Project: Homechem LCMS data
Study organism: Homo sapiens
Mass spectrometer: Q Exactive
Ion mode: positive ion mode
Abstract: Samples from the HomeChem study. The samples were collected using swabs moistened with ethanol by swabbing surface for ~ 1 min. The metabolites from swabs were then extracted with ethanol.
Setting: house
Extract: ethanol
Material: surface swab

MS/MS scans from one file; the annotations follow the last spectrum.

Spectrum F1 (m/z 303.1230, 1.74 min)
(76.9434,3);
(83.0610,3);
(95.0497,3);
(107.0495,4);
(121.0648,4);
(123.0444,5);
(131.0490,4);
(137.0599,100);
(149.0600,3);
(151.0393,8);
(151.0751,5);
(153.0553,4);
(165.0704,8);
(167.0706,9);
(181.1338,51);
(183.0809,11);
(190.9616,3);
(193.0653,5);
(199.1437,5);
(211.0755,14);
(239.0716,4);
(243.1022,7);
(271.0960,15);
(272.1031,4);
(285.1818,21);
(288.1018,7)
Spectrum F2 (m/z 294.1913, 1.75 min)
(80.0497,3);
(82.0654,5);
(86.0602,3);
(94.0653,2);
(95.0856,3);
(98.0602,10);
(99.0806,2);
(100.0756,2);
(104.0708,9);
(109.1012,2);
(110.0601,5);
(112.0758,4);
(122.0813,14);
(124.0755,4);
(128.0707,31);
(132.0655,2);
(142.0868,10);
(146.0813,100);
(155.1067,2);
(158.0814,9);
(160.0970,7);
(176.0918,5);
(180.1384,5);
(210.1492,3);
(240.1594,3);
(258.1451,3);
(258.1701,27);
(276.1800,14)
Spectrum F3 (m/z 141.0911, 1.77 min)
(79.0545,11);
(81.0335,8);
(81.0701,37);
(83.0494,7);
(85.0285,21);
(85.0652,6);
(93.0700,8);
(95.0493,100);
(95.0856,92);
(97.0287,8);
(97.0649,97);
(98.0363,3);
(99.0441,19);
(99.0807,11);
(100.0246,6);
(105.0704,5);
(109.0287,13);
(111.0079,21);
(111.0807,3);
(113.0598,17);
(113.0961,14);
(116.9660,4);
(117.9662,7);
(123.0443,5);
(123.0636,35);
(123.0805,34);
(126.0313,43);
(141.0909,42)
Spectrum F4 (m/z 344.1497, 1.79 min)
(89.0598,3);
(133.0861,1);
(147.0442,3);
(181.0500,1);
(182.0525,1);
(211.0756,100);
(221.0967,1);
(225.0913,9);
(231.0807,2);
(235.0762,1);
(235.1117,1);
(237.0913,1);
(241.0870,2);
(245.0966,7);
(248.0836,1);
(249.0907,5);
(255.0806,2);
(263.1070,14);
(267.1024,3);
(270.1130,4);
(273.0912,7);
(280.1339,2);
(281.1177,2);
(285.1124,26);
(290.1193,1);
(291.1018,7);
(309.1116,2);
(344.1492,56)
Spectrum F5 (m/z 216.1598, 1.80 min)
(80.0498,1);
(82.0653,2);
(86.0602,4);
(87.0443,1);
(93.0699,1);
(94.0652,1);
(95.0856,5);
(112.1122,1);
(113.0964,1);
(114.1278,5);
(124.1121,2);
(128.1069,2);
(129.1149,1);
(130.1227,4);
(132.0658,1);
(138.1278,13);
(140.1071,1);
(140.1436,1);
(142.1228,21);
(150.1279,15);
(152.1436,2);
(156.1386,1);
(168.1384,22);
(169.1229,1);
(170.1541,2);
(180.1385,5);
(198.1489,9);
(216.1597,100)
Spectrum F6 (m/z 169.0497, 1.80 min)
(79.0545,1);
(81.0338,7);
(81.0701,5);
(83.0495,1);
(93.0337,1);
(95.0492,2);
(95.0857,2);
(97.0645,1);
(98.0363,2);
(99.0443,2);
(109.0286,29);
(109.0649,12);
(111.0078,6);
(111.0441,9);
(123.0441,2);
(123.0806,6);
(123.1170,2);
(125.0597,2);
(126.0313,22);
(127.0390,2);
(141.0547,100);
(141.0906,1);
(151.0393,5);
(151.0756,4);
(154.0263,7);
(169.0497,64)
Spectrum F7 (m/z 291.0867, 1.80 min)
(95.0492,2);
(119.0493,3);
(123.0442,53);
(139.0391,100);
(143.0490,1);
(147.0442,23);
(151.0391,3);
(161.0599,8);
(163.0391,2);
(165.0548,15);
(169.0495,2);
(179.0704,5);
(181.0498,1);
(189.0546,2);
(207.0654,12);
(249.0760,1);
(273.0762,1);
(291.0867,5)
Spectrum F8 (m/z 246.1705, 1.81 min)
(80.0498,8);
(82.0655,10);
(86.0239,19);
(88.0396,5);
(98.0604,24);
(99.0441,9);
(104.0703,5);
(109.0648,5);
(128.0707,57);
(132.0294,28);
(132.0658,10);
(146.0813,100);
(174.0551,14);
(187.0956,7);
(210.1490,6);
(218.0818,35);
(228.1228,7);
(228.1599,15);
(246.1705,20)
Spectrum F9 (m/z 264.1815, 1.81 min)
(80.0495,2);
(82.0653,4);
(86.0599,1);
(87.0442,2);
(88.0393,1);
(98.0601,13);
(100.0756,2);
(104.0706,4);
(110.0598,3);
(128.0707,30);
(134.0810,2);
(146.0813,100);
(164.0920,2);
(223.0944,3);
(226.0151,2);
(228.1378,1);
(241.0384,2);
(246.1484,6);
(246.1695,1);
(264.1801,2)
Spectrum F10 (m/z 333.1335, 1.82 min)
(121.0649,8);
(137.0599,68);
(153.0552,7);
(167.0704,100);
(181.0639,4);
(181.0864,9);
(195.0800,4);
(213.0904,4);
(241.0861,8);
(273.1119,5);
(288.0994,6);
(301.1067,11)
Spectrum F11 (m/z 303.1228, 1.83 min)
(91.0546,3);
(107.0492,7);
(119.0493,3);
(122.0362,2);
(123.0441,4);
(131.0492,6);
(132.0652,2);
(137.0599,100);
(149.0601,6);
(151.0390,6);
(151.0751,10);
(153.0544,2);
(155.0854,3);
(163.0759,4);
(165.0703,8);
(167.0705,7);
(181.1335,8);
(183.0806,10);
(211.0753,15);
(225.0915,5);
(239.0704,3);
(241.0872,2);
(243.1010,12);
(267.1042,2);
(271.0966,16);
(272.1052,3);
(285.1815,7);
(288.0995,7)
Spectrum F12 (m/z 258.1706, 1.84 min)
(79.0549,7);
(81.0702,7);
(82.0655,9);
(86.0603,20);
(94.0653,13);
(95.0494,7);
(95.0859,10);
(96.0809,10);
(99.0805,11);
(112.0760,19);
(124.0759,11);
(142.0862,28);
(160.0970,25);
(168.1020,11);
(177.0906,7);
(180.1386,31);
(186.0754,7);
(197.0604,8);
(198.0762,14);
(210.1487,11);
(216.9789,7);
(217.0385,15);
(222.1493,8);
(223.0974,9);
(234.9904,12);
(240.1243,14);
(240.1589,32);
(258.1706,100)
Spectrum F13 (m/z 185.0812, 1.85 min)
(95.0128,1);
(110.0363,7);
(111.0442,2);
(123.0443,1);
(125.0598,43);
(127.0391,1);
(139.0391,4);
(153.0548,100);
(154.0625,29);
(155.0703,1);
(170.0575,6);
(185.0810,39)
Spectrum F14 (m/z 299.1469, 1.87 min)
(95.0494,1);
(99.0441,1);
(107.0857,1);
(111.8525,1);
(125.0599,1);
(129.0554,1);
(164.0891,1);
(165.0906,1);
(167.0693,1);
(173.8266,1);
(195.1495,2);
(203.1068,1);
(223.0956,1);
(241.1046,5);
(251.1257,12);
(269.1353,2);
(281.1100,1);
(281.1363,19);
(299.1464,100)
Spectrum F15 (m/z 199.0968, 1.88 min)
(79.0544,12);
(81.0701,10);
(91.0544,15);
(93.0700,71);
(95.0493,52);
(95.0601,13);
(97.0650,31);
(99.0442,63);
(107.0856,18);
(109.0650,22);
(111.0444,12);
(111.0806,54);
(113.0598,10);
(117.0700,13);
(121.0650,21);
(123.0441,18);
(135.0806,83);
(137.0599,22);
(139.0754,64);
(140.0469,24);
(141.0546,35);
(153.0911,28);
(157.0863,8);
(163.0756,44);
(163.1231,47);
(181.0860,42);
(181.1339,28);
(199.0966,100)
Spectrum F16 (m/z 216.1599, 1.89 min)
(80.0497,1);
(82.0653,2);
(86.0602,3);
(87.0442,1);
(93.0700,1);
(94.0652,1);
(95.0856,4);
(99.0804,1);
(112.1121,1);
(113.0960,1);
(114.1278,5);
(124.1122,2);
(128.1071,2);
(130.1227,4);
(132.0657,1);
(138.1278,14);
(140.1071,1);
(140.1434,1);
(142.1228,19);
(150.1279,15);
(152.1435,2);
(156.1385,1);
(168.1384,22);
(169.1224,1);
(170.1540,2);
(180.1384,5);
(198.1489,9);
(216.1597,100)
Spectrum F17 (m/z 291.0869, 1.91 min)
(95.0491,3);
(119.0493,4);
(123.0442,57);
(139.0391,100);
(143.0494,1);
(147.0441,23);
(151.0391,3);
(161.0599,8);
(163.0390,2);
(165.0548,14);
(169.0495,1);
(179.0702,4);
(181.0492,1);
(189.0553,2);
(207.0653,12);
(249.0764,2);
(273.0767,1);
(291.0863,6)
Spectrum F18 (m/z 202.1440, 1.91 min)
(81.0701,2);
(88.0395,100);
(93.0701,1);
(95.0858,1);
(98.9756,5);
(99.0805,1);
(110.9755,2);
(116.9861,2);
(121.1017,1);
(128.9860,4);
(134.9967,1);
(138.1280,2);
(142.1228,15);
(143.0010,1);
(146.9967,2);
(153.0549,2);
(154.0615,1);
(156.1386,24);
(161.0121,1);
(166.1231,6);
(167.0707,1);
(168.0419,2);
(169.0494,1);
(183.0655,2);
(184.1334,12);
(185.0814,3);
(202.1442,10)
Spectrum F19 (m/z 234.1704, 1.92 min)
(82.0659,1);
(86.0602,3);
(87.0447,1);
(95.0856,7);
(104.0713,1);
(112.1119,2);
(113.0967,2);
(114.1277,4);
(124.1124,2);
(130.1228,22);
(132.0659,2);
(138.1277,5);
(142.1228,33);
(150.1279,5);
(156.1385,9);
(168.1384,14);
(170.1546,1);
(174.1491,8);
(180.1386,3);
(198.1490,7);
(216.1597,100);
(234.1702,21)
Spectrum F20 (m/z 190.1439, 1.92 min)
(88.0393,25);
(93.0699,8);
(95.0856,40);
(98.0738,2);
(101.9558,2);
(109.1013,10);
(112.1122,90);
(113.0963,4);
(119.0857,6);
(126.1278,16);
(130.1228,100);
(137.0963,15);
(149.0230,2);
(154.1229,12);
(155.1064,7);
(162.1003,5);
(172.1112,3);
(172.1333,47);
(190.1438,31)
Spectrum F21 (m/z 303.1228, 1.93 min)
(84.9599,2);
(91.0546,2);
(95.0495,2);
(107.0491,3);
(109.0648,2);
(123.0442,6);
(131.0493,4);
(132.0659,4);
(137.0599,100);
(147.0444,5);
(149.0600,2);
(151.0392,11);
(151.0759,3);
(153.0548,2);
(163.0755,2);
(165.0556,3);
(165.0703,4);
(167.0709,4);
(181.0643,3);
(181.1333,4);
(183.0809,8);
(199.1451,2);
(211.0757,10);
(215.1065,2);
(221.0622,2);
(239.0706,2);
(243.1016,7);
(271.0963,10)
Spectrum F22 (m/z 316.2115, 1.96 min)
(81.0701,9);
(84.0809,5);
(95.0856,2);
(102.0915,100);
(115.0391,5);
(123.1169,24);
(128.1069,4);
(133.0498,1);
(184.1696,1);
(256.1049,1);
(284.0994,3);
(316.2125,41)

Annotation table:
F1 (303.1230): Composition C17H19O5+; not identified further.
Structure candidates for C17H18O5 [M+H]+, most likely first: COc1cc(C2Oc3cc(OC)c(O)cc3C2C)ccc1O (0.09); Griffithane D, COC1=CC(=O)C(CCCc2ccc(O)c(OC)c2)=CC1=O (0.08); COC1=CC(=O)C(C(C)Cc2ccc(OC)c(O)c2)=CC1=O (0.05); something else (0.78)
Peak assignments: 107.0495 C7H7O+; 121.0648 C8H9O+; 123.0444 C7H7O2+; 131.0490 C9H7O+; 137.0599 C8H9O2+; 151.0393 C8H7O3+; 151.0751 C9H11O2+; 165.0704 C13H9+; 167.0706 C9H11O3+; 183.0809 C13H11O+; 193.0653 C14H9O+; 211.0755 C14H11O2+ (C3H8O3 lost); 243.1022 C15H15O3+ (C2H4O2 lost); 271.0960 C16H15O4+ (CH4O lost)
F2 (294.1913): Composition C13H28NO6+; not identified further.
Peak assignments: 82.0654 C5H8N+; 98.0602 C5H8NO+; 104.0708 C4H10NO2+; 110.0601 C6H8NO+; 122.0813 C4H12NO3+; 128.0707 C6H10NO2+; 142.0868 C7H12NO2+; 146.0813 C6H12NO3+; 158.0814 C7H12NO3+; 160.0970 C7H14NO3+; 176.0918 C7H14NO4+; 180.1384 C11H18NO+; 258.1701 C13H24NO4+ (2 H2O lost); 276.1800 C13H26NO5+ (H2O lost)
F3 (141.0911): Composition C8H13O2+; not identified further. Confidence 1.00.
Peak assignments: 79.0545 C6H7+ (C2H6O2 lost); 81.0335 C5H5O+ (C3H8O lost); 81.0701 C6H9+ (C2H4O2 lost); 83.0494 C5H7O+ (C3H6O lost); 85.0285 C4H5O2+ (C4H8 lost); 85.0652 C5H9O+ (C3H4O lost); 93.0700 C7H9+ (CH4O2 lost); 95.0493 C6H7O+ (C2H6O lost); 95.0856 C7H11+ (CH2O2 lost); 97.0287 C5H5O2+ (C3H8 lost); 97.0649 C6H9O+ (C2H4O lost); 99.0441 C5H7O2+ (C3H6 lost); 99.0807 C6H11O+ (C2H2O lost); 105.0704 C8H9+ (2 H2O lost); 113.0598 C6H9O2+ (C2H4 lost); 113.0961 C7H13O+ (CO lost); 141.0909 precursor
F4 (344.1497): Best ion formula, uncertain: C19H22NO5+. Confidence 0.84.
Peak assignments: 211.0756 C14H11O2+; 225.0913 C15H13O2+; 245.0966 C18H13O+ (CH9NO4 lost); 249.0907 C17H13O2+ (C2H9NO3 lost); 263.1070 C18H15O2+ (CH7NO3 lost); 270.1130 C16H16NO3+ (C3H6O2 lost); 273.0912 C19H13O2+ (H9NO3 lost); 285.1124 C17H17O4+ (C2H5NO lost); 291.1018 C19H15O3+ (2 H2O + NH3 lost); 344.1492 precursor
F5 (216.1598): Composition C11H22NO3+; not identified further.
Peak assignments: 80.0498 C5H6N+; 82.0653 C5H8N+; 86.0602 C4H8NO+; 93.0699 C7H9+; 94.0652 C6H8N+; 95.0856 C7H11+; 112.1122 C7H14N+; 114.1278 C7H16N+; 124.1121 C8H14N+ (C3H8O3 lost); 128.1069 C7H14NO+ (C4H8O2 lost); 130.1227 C7H16NO+ (C4H6O2 lost); 138.1278 C9H16N+ (C2H6O3 lost); 140.1436 C9H18N+ (C2H4O3 lost); 142.1228 C8H16NO+ (C3H6O2 lost); 150.1279 C10H16N+ (CH6O3 lost); 152.1436 C10H18N+ (CH2O2 + H2O lost); 156.1386 C9H18NO+ (C2H4O2 lost); 168.1384 C10H18NO+ (CH4O2 lost); 170.1541 C10H20NO+ (CH2O2 lost); 180.1385 C11H18NO+ (2 H2O lost); 198.1489 C11H20NO2+ (H2O lost); 216.1597 precursor
F6 (169.0497): Composition C8H9O4+; not identified further. Confidence 1.00.
Peak assignments: 81.0338 C5H5O+ (C3H4O3 lost); 81.0701 C6H9+ (C2O4 lost); 109.0286 C6H5O2+ (C2H4O2 lost); 111.0078 C5H3O3+ (C3H6O lost); 111.0441 C6H7O2+ (C2H2O2 lost); 126.0313 C6H6O3+•; 141.0547 C7H9O3+ (CO lost); 151.0393 C8H7O3+ (H2O lost); 169.0497 precursor
F7 (291.0867): Neutral formula C15H14O6 ([M+H]+); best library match epicatechin, SMILES Oc1cc(O)c2c(c1)OC(c1ccc(O)c(O)c1)C(O)C2. Ambiguous: 3`,4,4`,5,7-Pentahydroxyflavan (Oc1cc(O)c2c(c1)OC(c1ccc(O)c(O)c1)CC2O) fits too. (Flavonoids).
Peak assignments: 95.0492 C6H7O+; 119.0493 C8H7O+; 123.0442 C7H7O2+; 139.0391 C7H7O3+; 143.0490 C10H7O+; 147.0442 C9H7O2+; 151.0391 C8H7O3+; 161.0599 C10H9O2+; 163.0391 C9H7O3+; 165.0548 C9H9O3+; 169.0495 C8H9O4+; 179.0704 C10H11O3+; 181.0498 C9H9O4+; 189.0546 C11H9O3+; 207.0654 C11H11O4+ (C4H4O2 lost); 249.0760 C13H13O5+ (C2H2O lost); 273.0762 C15H13O5+ (H2O lost); 291.0867 precursor
F8 (246.1705): Composition C12H24NO4+; not identified further.
Peak assignments: 80.0498 C5H6N+; 82.0655 C5H8N+; 86.0239 C3H4NO2+; 88.0396 C3H6NO2+; 98.0604 C5H8NO+; 99.0441 C5H7O2+; 104.0703 C4H10NO2+; 109.0648 C7H9O+; 128.0707 C6H10NO2+; 132.0294 C4H6NO4+; 132.0658 C5H10NO3+; 146.0813 C6H12NO3+; 210.1490 C12H20NO2+ (2 H2O lost); 228.1599 C12H22NO3+ (H2O lost); 246.1705 precursor
F9 (264.1815): Composition C12H26NO5+; not identified further.
Peak assignments: 82.0653 C5H8N+; 98.0601 C5H8NO+; 128.0707 C6H10NO2+; 146.0813 C6H12NO3+; 264.1801 precursor
F10 (333.1335): Composition C18H21O6+; not identified further. Confidence 1.00.
Peak assignments: 121.0649 C8H9O+; 137.0599 C8H9O2+; 153.0552 C8H9O3+; 167.0704 C9H11O3+; 181.0864 C10H13O3+; 195.0800 C14H11O+; 213.0904 C14H13O2+; 241.0861 C15H13O3+ (C3H8O3 lost); 273.1119 C16H17O4+ (C2H4O2 lost); 301.1067 C17H17O5+ (CH4O lost)
F11 (303.1228): Composition C17H19O5+; not identified further.
Structure candidates for C17H18O5 [M+H]+, most likely first: COc1cc(C2Oc3cc(OC)c(O)cc3C2C)ccc1O (0.09); Griffithane D, COC1=CC(=O)C(CCCc2ccc(O)c(OC)c2)=CC1=O (0.08); COC1=CC(=O)C(C(C)Cc2ccc(OC)c(O)c2)=CC1=O (0.05); something else (0.78)
Peak assignments: 107.0492 C7H7O+; 131.0492 C9H7O+; 137.0599 C8H9O2+; 149.0601 C9H9O2+; 151.0390 C8H7O3+; 151.0751 C9H11O2+; 165.0703 C13H9+; 167.0705 C9H11O3+; 183.0806 C13H11O+; 211.0753 C14H11O2+ (C3H8O3 lost); 225.0915 C15H13O2+ (C2H6O3 lost); 243.1010 C15H15O3+ (C2H4O2 lost); 271.0966 C16H15O4+ (CH4O lost)
F12 (258.1706): Best ion formula, uncertain: C13H24NO4+.
Peak assignments: 79.0549 C6H7+; 81.0702 C6H9+; 82.0655 C5H8N+; 86.0603 C4H8NO+; 94.0653 C6H8N+; 95.0494 C6H7O+; 95.0859 C7H11+; 96.0809 C6H10N+; 99.0805 C6H11O+; 112.0760 C6H10NO+; 124.0759 C7H10NO+; 142.0862 C7H12NO2+; 160.0970 C7H14NO3+ (C6H10O lost); 168.1020 C9H14NO2+ (C4H10O2 lost); 177.0906 C11H13O2+ (C2H11NO2 lost); 180.1386 C11H18NO+ (C2H6O3 lost); 186.0754 C8H12NO4+ (C5H12 lost); 210.1487 C12H20NO2+ (CH4O2 lost); 222.1493 C13H20NO2+ (2 H2O lost); 240.1589 C13H22NO3+ (H2O lost); 258.1706 precursor
F13 (185.0812): 3,4,5-Trimethoxyphenol, C9H12O4, [M+H]+, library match (level 2). SMILES COc1cc(O)cc(OC)c1OC. Belongs to Benzenoids > Phenols.
Peak assignments: 111.0442 C6H7O2+ (C3H6O2 lost); 123.0443 C7H7O2+ (C2H6O2 lost); 125.0598 C7H9O2+ (C2H4O2 lost); 127.0391 C6H7O3+ (C3H6O lost); 139.0391 C7H7O3+ (C2H6O lost); 153.0548 C8H9O3+ (CH4O lost); 154.0625 C8H10O3+•; 155.0703 C8H11O3+ (CH2O lost); 185.0810 precursor
F14 (299.1469): C13H24NaO6+; most likely C13H24O6 as [M+Na]+. No structure assigned.
Peak assignments: 99.0441 C5H7O2+; 125.0599 C7H9O2+; 165.0906 C10H13O2+; 203.1068 C13H15O2+ (H9NaO4 lost); 241.1046 C10H18NaO5+ (C3H6O lost); 251.1257 C12H20NaO4+ (CH4O2 lost); 269.1353 C12H22NaO5+ (CH2O lost); 281.1363 C13H22NaO5+ (H2O lost); 299.1464 precursor
F15 (199.0968): C10H15O4+; most likely C10H14O4 as [M+H]+. No structure assigned.
Peak assignments: 79.0544 C6H7+; 81.0701 C6H9+; 91.0544 C7H7+; 93.0700 C7H9+; 95.0493 C6H7O+; 97.0650 C6H9O+; 99.0442 C5H7O2+; 107.0856 C8H11+ (C2H4O4 lost); 109.0650 C7H9O+ (C3H6O3 lost); 111.0444 C6H7O2+ (C4H8O2 lost); 111.0806 C7H11O+ (C3H4O3 lost); 113.0598 C6H9O2+ (C4H6O2 lost); 117.0700 C9H9+ (CH6O4 lost); 121.0650 C8H9O+ (C2H6O3 lost); 123.0441 C7H7O2+ (C3H8O2 lost); 137.0599 C8H9O2+ (C2H6O2 lost); 139.0754 C8H11O2+ (C2H4O2 lost); 140.0469 C7H8O3+•; 141.0546 C7H9O3+ (C3H6O lost); 153.0911 C9H13O2+ (CH2O2 lost); 157.0863 C8H13O3+ (C2H2O lost); 163.0756 C10H11O2+ (2 H2O lost); 181.0860 C10H13O3+ (H2O lost); 199.0966 precursor
F16 (216.1599): Composition C11H22NO3+; not identified further. Confidence 0.99.
Peak assignments: 82.0653 C5H8N+; 86.0602 C4H8NO+; 94.0652 C6H8N+; 95.0856 C7H11+; 112.1121 C7H14N+; 114.1278 C7H16N+; 124.1122 C8H14N+ (C3H8O3 lost); 128.1071 C7H14NO+ (C4H8O2 lost); 130.1227 C7H16NO+ (C4H6O2 lost); 138.1278 C9H16N+ (C2H6O3 lost); 140.1434 C9H18N+ (C2H4O3 lost); 142.1228 C8H16NO+ (C3H6O2 lost); 150.1279 C10H16N+ (CH6O3 lost); 152.1435 C10H18N+ (CH2O2 + H2O lost); 156.1385 C9H18NO+ (C2H4O2 lost); 168.1384 C10H18NO+ (CH4O2 lost); 170.1540 C10H20NO+ (CH2O2 lost); 180.1384 C11H18NO+ (2 H2O lost); 198.1489 C11H20NO2+ (H2O lost); 216.1597 precursor
F17 (291.0869): [M+H]+ of epicatechin (C15H14O6); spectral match. Oc1cc(O)c2c(c1)OC(c1ccc(O)c(O)c1)C(O)C2 The isomer 3`,4,4`,5,7-Pentahydroxyflavan (Oc1cc(O)c2c(c1)OC(c1ccc(O)c(O)c1)CC2O) fits about as well. Class: Phenylpropanoids and polyketides / Flavonoids.
Peak assignments: 95.0491 C6H7O+; 119.0493 C8H7O+; 123.0442 C7H7O2+; 139.0391 C7H7O3+; 143.0494 C10H7O+; 147.0441 C9H7O2+; 151.0391 C8H7O3+; 161.0599 C10H9O2+; 163.0390 C9H7O3+; 165.0548 C9H9O3+; 169.0495 C8H9O4+; 179.0702 C10H11O3+; 181.0492 C9H9O4+; 189.0553 C11H9O3+; 207.0653 C11H11O4+ (C4H4O2 lost); 249.0764 C13H13O5+ (C2H2O lost); 273.0767 C15H13O5+ (H2O lost); 291.0863 precursor
F18 (202.1440): C10H20NO3+; most likely C10H19NO3 as [M+H]+. No structure assigned.
Structure candidates for C10H19NO3 [M+H]+, most likely first: CCC=CCCCNC(CO)C(=O)O (0.17); something else (0.83)
Peak assignments: 88.0395 C3H6NO2+; 142.1228 C8H16NO+ (C2H4O2 lost); 156.1386 C9H18NO+ (CH2O2 lost); 166.1231 C10H16NO+ (2 H2O lost); 184.1334 C10H18NO2+ (H2O lost); 202.1442 precursor
F19 (234.1704): C11H24NO4+; most likely C11H23NO4 as [M+H]+. No structure assigned. Confidence 0.98.
Structure candidates for C11H23NO4 [M+H]+, most likely first: CCCCCC(O)C1NC(CO)C(O)C1O (0.19); Sinbaglustat, CCCCCN1CC(O)C(O)C(O)C1CO (0.07); something else (0.74)
Peak assignments: 95.0856 C7H11+; 130.1228 C7H16NO+; 138.1277 C9H16N+ (C2H8O4 lost); 142.1228 C8H16NO+ (C3H8O3 lost); 150.1279 C10H16N+ (CH8O4 lost); 156.1385 C9H18NO+ (C2H6O3 lost); 168.1384 C10H18NO+ (CH6O3 lost); 174.1491 C9H20NO2+ (C2H4O2 lost); 198.1490 C11H20NO2+ (2 H2O lost); 216.1597 C11H22NO3+ (H2O lost); 234.1702 precursor
F20 (190.1439): C9H20NO3+; most likely C9H19NO3 as [M+H]+. No structure assigned. Class: Carboxylic acids and derivatives.
Structure candidates for C9H19NO3 [M+H]+, most likely first: CCCCCC(O)C(N)CC(=O)O (in silico) (0.19); CCCCC(O)CC(N)CC(=O)O (in silico) (0.03); something else (0.78)
Peak assignments: 88.0393 C3H6NO2+; 93.0699 C7H9+ (C2H11NO3 lost); 95.0856 C7H11+ (C2H9NO3 lost); 109.1013 C8H13+ (CH7NO3 lost); 112.1122 C7H14N+ (C2H6O3 lost); 119.0857 C9H11+ (H9NO3 lost); 126.1278 C8H16N+ (CH2O2 + H2O lost); 130.1228 C7H16NO+ (C2H4O2 lost); 137.0963 C9H13O+ (2 H2O + NH3 lost); 154.1229 C9H16NO+ (2 H2O lost); 155.1064 C9H15O2+ (H2O + NH3 lost); 172.1333 C9H18NO2+ (H2O lost); 190.1438 precursor
F21 (303.1228): Composition C17H19O5+; not identified further. Confidence 1.00.
Peak assignments: 123.0442 C7H7O2+; 137.0599 C8H9O2+; 147.0444 C9H7O2+; 151.0392 C8H7O3+; 165.0703 C13H9+; 183.0809 C13H11O+; 211.0757 C14H11O2+ (C3H8O3 lost); 243.1016 C15H15O3+ (C2H4O2 lost); 271.0963 C16H15O4+ (CH4O lost)
F22 (316.2115): C16H30NO5+; most likely C16H29NO5 as [M+H]+. No structure assigned. Class: Fatty Acyls.
Structure candidates for C16H29NO5 [M+H]+, most likely first: COC(=O)CCC(=O)OCCN1C(C)(C)CC(O)CC1(C)C (0.11); CC1(C)CC(OC(=O)CCCC(=O)O)CC(C)(C)N1CCO (in silico) (0.03); COC(=O)CCC(=O)OC1CC(C)(C)N(CCO)C(C)(C)C1 (in silico) (0.03); something else (0.83)
Peak assignments: 81.0701 C6H9+; 84.0809 C5H10N+; 102.0915 C5H12NO+; 115.0391 C5H7O3+; 123.1169 C9H15+; 316.2125 precursor
